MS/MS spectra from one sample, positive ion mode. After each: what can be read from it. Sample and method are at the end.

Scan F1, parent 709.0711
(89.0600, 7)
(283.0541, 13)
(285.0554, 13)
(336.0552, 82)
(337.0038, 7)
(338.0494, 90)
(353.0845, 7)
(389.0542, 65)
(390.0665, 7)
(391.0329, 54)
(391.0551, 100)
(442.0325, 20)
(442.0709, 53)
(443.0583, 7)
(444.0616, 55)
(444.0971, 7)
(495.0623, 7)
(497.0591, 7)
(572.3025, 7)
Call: No confident match or formula. RT 190 s.

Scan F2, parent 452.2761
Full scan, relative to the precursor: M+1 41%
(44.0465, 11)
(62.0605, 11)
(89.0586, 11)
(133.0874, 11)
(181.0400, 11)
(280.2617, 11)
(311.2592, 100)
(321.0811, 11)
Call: lysophosphatidylethanolamine; LPE 16:1; C21H42NO7P; [M+H]+. RT 191 s.
Peak formulas, by exact mass: 311.2592 = C19H35O3+; 280.2617 = C18H34NO+; 89.0586 = C4H9O2+; 62.0605 = C2H8NO+

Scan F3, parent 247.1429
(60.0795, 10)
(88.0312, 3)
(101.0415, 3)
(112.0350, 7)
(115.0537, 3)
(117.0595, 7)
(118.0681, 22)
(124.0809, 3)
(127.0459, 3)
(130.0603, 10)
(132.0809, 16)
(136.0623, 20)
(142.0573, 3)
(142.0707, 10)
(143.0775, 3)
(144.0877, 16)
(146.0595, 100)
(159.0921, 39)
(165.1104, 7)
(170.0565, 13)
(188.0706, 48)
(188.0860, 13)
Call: The ion is C14H19N2O2+. Likely class: Carboxylic acids and derivatives. Possibly formed in the source. Estimated probability 0.96. RT 193 s.
Peak formulas, by exact mass: 188.0706 = C11H10NO2+; 159.0921 = C10H11N2+; 146.0595 = C9H8NO+; 132.0809 = C9H10N+; 60.0795 = C3H10N+

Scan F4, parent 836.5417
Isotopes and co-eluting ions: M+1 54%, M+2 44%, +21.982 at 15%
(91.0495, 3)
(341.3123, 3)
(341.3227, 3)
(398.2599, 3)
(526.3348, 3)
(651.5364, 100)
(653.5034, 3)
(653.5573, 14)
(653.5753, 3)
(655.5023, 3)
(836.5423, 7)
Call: Level 3: PS 40:6 | C46H78NO10P | [M+H]+. RT 194 s.

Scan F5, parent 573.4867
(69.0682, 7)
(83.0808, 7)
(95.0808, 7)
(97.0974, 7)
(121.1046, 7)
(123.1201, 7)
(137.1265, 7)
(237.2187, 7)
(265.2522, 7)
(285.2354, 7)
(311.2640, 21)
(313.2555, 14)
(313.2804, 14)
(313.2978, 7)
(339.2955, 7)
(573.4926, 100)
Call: No annotation. RT 197 s.

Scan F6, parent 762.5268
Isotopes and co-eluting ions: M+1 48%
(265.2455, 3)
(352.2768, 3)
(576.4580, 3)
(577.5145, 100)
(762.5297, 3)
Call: The ion is C40H77NO10P+. Estimated probability 0.98. RT 201 s.

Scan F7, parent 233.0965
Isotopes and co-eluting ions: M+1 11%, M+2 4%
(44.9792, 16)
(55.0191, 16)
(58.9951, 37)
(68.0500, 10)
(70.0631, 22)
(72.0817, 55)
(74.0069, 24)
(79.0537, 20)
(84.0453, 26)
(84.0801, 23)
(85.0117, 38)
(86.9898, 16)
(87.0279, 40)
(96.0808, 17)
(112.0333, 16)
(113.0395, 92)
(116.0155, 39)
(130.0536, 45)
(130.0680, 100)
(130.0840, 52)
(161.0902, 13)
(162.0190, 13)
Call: C9H17N2O3S+; most likely C9H16N2O3S as [M+H]+. No structure assigned. Estimated probability 0.91. RT 202 s.
Ranked candidates for C9H16N2O3S [M+H]+: CCCC1NC(C(=O)NCC(=O)O)CS1 (in silico) (11%); CC(C)C1NC(C(=O)NCC(=O)O)CS1 (in silico) (4%); something else (85%)
Peak formulas, by exact mass: 130.0680 = C6H12NS+; 116.0155 = C4H6NOS+; 113.0395 = C9H5+; 96.0808 = C6H10N+; 86.9898 = C3H3OS+; 85.0117 = C4H5S+; 84.0801 = C5H10N+; 84.0453 = C4H6NO+; 79.0537 = C6H7+; 74.0069 = C2H4NS+; 72.0817 = C4H10N+; 68.0500 = C4H6N+; 58.9951 = C2H3S+; 55.0191 = C3H3O+; 44.9792 = CHS+

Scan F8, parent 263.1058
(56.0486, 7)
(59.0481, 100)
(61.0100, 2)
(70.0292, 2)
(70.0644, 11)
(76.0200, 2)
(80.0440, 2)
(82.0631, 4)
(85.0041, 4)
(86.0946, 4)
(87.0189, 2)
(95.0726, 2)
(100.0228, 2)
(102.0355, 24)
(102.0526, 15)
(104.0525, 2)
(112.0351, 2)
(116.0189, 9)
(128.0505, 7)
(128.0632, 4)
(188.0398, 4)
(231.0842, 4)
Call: The ion is C10H19N2O4S+. Another ion of the same compound would help confirm this. Estimated probability 0.96. RT 209 s.
Peak formulas, by exact mass: 128.0505 = C9H6N+; 102.0355 = C4H8NS+; 85.0041 = C2HN2O2+; 70.0644 = C4H8N+; 59.0481 = C3H7O+; 56.0486 = C3H6N+

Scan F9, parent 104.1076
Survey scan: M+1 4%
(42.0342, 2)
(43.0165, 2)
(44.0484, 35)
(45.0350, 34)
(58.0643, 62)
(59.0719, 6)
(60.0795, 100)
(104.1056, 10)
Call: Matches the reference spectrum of Choline. Formula C5H14NO, ion [M]+, structure C[N+](C)(C)CCO. RT 210 s.
Peak formulas, by exact mass: 104.1056 = C5H14NO+ precursor; 60.0795 = C3H10N+ protonated trimethylamine; 58.0643 = C3H8N+ dimethyliminium; 44.0484 = C2H6N+; 43.0165 = C2H3O+; 42.0342 = C2H4N+

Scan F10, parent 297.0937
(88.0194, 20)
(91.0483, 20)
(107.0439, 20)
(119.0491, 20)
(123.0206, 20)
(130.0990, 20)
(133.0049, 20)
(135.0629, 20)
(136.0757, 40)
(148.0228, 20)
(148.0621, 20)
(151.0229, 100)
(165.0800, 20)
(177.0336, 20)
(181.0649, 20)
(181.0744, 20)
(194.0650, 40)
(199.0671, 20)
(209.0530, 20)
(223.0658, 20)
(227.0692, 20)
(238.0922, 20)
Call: Not annotated. RT 211 s.

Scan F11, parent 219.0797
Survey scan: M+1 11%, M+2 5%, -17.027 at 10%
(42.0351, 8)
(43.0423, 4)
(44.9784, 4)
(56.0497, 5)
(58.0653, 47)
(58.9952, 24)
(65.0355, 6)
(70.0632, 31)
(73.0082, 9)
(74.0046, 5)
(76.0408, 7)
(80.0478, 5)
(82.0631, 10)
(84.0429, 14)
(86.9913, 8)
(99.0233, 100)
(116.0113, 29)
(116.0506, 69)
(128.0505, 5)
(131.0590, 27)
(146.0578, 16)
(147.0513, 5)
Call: C8H15N2O3S+; most likely C8H14N2O3S as [M+H]+. No structure assigned. Estimated probability 0.97. RT 213 s.
Ranked candidates for C8H14N2O3S [M+H]+: CC1(C)NC(C(=O)NCC(=O)O)CS1 (in silico) (11%); CCC1NC(C(=O)NCC(=O)O)CS1 (in silico) (6%); C=CCSCC(N)C(=O)NCC(=O)O (in silico) (3%); something else (80%)
Peak formulas, by exact mass: 131.0590 = C8H7N2+; 116.0506 = C8H6N+; 84.0429 = C4H6NO+; 74.0046 = C2H4NS+; 58.9952 = C2H3S+; 58.0653 = C3H8N+; 56.0497 = C3H6N+; 42.0351 = C2H4N+

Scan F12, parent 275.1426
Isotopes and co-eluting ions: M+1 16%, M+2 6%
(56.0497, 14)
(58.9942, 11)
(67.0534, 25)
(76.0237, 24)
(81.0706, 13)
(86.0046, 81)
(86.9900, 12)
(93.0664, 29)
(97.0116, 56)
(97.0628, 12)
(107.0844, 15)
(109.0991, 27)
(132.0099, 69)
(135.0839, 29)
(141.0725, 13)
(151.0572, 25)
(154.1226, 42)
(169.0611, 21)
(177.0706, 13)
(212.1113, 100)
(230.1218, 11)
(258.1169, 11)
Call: C12H23N2O3S+; most likely C12H22N2O3S as [M+H]+. No structure assigned. Estimated probability 0.78. RT 213 s.
Ranked candidates for C12H22N2O3S [M+H]+: NC(=O)CCCCCCCC1NC(C(=O)O)CS1 (in silico) (13%); something else (87%)
Peak formulas, by exact mass: 258.1169 = C12H20NO3S+; 230.1218 = C11H20NO2S+; 212.1113 = C11H18NOS+; 169.0611 = C7H9N2O3+; 154.1226 = C9H16NO+; 151.0572 = C9H11S+; 141.0725 = C8H13S+; 135.0839 = C6H15OS+; 132.0099 = C4H6NO2S+; 107.0844 = C8H11+; 97.0116 = C5H5S+; 93.0664 = C2H9N2O2+; 86.9900 = C3H3OS+; 86.0046 = C3H4NS+; 81.0706 = C6H9+; 67.0534 = C5H7+; 58.9942 = C2H3S+; 56.0497 = C3H6N+

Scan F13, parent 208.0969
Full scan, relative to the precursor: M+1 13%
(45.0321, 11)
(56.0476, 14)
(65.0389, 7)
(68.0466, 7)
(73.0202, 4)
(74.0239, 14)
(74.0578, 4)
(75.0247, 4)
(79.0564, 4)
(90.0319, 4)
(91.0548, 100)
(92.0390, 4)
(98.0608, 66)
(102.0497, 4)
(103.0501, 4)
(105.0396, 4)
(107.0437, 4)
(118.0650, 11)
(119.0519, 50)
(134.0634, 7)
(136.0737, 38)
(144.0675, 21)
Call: The ion is C11H14NO3+. Estimated probability 0.99. RT 214 s.
Peak formulas, by exact mass: 118.0650 = C8H8N+; 98.0608 = C5H8NO+; 91.0548 = C7H7+; 74.0239 = C2H4NO2+; 65.0389 = C5H5+; 45.0321 = C2H5O+

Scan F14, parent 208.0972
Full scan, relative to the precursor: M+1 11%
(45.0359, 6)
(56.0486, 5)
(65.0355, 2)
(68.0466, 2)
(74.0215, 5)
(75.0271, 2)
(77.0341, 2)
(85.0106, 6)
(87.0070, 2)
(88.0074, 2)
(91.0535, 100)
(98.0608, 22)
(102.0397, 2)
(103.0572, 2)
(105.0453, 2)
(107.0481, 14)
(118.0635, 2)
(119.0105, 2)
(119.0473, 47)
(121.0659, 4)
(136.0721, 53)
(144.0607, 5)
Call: The ion is C11H14NO3+. Estimated probability 0.99. RT 214 s.
Peak formulas, by exact mass: 107.0481 = C7H7O+; 98.0608 = C5H8NO+; 91.0535 = C7H7+; 56.0486 = C3H6N+

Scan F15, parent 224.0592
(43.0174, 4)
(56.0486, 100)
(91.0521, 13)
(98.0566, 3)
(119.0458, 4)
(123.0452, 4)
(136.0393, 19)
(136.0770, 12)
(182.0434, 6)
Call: No confident match or formula. RT 216 s.

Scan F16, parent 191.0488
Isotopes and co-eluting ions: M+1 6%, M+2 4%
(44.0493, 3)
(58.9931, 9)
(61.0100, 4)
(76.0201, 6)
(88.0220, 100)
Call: C6H11N2O3S+; most likely C6H10N2O3S as [M+H]+. No structure assigned. Likely class: Carboxylic acids and derivatives. Estimated probability 0.99. RT 230 s.
Ranked candidates for C6H10N2O3S [M+H]+: 2-[[(4R)-1,3-thiazolidine-4-carbonyl]amino]acetic acid, O=C(O)CNC(=O)C1CSCN1 (in silico) (19%); something else (81%)
Peak formulas, by exact mass: 88.0220 = C3H6NS+; 76.0201 = C2H6NS+

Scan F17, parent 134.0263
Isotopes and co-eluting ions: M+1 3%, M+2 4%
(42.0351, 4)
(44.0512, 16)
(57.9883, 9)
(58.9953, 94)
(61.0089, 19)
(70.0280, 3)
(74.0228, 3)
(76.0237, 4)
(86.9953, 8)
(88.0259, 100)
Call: Level 2: Thiazolidine-4-carboxylic acid | C4H7NO2S | [M+H]+ | OC(=O)C1CSCN1. RT 233 s.
Peak formulas, by exact mass: 74.0228 = C2H4NO2+; 58.9953 = C2H3S+; 42.0351 = C2H4N+

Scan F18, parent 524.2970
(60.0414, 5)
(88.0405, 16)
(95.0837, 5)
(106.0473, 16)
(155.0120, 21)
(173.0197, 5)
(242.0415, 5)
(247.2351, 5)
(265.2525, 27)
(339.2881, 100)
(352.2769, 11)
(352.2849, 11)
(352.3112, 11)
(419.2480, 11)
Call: Level 3: C24H46NO9P | [M+H]+ | LPS 18:1 or isomer. RT 233 s.
Peak formulas, by exact mass: 352.2849 = C21H38NO3+; 339.2881 = C21H39O3+; 265.2525 = C18H33O+; 173.0197 = C3H10O6P+; 88.0405 = C3H6NO2+

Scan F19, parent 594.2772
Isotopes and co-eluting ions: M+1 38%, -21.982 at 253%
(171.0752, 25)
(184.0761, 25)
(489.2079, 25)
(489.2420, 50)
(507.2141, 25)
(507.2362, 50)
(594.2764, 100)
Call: Unknown. RT 233 s.

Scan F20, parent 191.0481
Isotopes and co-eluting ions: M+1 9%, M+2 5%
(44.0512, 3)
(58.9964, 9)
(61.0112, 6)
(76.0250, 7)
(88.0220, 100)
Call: C6H11N2O3S+; most likely C6H10N2O3S as [M+H]+. No structure assigned. Likely class: Carboxylic acids and derivatives. Estimated probability 0.98. RT 234 s.
Ranked candidates for C6H10N2O3S [M+H]+: 2-[[(4R)-1,3-thiazolidine-4-carbonyl]amino]acetic acid, O=C(O)CNC(=O)C1CSCN1 (in silico) (22%); something else (78%)
Peak formulas, by exact mass: 88.0220 = C3H6NS+; 61.0112 = C2H5S+; 58.9964 = C2H3S+

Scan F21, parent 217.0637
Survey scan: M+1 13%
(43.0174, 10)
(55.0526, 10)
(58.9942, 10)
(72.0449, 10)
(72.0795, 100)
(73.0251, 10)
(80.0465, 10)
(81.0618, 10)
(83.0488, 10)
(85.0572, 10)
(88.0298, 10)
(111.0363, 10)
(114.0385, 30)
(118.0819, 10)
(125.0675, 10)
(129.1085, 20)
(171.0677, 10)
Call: The ion is C8H13N2O3S+. Another ion of the same compound would help confirm this. Estimated probability 0.94. RT 239 s.
Peak formulas, by exact mass: 83.0488 = C5H7O+; 72.0795 = C4H10N+; 72.0449 = C3H6NO+; 58.9942 = C2H3S+; 55.0526 = C4H7+; 43.0174 = C2H3O+

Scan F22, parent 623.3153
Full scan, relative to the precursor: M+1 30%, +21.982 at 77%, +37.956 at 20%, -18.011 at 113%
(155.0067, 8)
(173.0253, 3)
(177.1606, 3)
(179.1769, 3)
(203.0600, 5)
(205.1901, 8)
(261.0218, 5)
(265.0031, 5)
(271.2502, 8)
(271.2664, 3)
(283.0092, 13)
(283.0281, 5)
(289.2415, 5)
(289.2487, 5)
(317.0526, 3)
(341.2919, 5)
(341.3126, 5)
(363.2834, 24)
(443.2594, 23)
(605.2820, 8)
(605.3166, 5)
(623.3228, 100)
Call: Unassigned. RT 240 s.

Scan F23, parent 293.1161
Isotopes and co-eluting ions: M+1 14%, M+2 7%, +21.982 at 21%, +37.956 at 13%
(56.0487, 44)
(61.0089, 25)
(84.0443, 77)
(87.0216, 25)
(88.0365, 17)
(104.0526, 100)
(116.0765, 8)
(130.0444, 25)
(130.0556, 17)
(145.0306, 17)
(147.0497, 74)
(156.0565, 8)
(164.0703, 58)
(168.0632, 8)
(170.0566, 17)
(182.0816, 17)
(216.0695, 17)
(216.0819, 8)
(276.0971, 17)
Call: C11H21N2O5S+; most likely C11H20N2O5S as [M+H]+. No structure assigned. Estimated probability 0.97. RT 240 s.
Ranked candidates for C11H20N2O5S [M+H]+: COC(=O)C(CCSC)NC(=O)CCC(N)C(=O)O (in silico) (21%); something else (79%)
Peak formulas, by exact mass: 216.0695 = C9H14NO3S+; 182.0816 = C9H12NO3+; 164.0703 = C9H10NO2+; 145.0306 = C6H9O2S+; 104.0526 = C4H10NS+; 84.0443 = C4H6NO+; 56.0487 = C3H6N+

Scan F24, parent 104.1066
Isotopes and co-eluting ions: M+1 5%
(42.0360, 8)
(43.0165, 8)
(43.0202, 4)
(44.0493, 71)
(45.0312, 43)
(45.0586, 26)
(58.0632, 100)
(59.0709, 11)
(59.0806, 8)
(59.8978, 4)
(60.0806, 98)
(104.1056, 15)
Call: C5H14NO, seen as [M]+. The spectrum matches Choline, C[N+](C)(C)CCO (MSI level 2). RT 244 s.
Peak formulas, by exact mass: 104.1056 = C5H14NO+ precursor; 60.0806 = C3H10N+ protonated trimethylamine; 44.0493 = C2H6N+; 43.0165 = C2H3O+

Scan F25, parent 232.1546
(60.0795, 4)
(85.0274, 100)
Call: The ion is C11H22NO4+. Estimated probability 1.00. RT 246 s.
Peak formulas, by exact mass: 85.0274 = C4H5O2+

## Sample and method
Species: Homo sapiens
Acquired on: ABI Sciex 6600 TripleTOF
This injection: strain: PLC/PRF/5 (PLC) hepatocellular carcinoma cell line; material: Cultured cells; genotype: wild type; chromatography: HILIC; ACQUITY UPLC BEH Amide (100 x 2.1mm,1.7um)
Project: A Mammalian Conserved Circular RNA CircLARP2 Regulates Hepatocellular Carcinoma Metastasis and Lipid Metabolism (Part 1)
